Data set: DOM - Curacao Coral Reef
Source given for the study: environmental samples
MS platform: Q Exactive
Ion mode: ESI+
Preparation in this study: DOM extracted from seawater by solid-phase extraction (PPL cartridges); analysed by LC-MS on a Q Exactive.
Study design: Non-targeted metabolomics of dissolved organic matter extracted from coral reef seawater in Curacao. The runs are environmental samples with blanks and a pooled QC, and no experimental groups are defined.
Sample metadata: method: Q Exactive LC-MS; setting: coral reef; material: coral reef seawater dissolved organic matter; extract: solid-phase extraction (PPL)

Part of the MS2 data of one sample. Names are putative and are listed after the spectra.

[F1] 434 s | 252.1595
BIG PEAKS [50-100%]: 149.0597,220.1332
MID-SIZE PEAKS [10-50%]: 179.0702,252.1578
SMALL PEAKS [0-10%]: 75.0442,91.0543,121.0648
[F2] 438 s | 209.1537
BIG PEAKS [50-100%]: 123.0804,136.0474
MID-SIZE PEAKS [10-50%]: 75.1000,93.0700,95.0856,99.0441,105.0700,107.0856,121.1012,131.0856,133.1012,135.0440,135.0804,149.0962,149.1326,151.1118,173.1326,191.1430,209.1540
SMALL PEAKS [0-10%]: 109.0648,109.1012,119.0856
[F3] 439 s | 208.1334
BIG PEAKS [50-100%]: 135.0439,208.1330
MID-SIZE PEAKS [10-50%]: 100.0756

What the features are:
F1 (252.1595): Ion C14H22NO3+, likely [M+H]+ of C14H21NO3; structure open. Likely class: Benzene and substituted derivatives.
Assigned peaks: 149.0597: C9H9O2+ (C5H13NO lost) | 179.0702: C10H11O3+ (C4H11N lost) | 220.1332: C13H18NO2+ (CH4O lost) | 252.1578: precursor
Chance of each structure for C14H21NO3 [M+H]+: CCN(CC)C(=O)c1cccc(C(OC)OC)c1 (in silico): 14% | N,N-diethyl-4-methoxy-3-(methoxymethyl)benzamide, CCN(CC)C(=O)c1ccc(OC)c(COC)c1: 4% | not listed: 82%
F2 (209.1537): Ion C13H21O2+, likely [M+H]+ of C13H20O2; structure open.
Assigned peaks: 93.0700: C7H9+ (C6H12O2 lost) | 95.0856: C7H11+ (C6H10O2 lost) | 99.0441: C5H7O2+ (C8H14 lost) | 105.0700: C8H9+ (C5H12O2 lost) | 107.0856: C8H11+ (C5H10O2 lost) | 109.0648: C7H9O+ (C6H12O lost) | 109.1012: C8H13+ (C5H8O2 lost) | 119.0856: C9H11+ (C4H10O2 lost) | 121.1012: C9H13+ (C4H8O2 lost) | 123.0804: C8H11O+ (C5H10O lost) | 131.0856: C10H11+ (C3H10O2 lost) | 133.1012: C10H13+ (C3H8O2 lost) | 135.0804: C9H11O+ (C4H10O lost) | 149.0962: C10H13O+ (C3H8O lost) | 149.1326: C11H17+ (C2H4O2 lost) | 151.1118: C10H15O+ (C3H6O lost) | 173.1326: C13H17+ (2 H2O lost) | 191.1430: C13H19O+ (H2O lost) | 209.1540: precursor
F3 (208.1334): Ion formula C12H18NO2+; adduct and structure open. Likely class: Benzene and substituted derivatives.
Assigned peaks: 100.0756: C5H10NO+ (C7H8O lost) | 135.0439: C8H7O2+ (C4H11N lost) | 208.1330: precursor
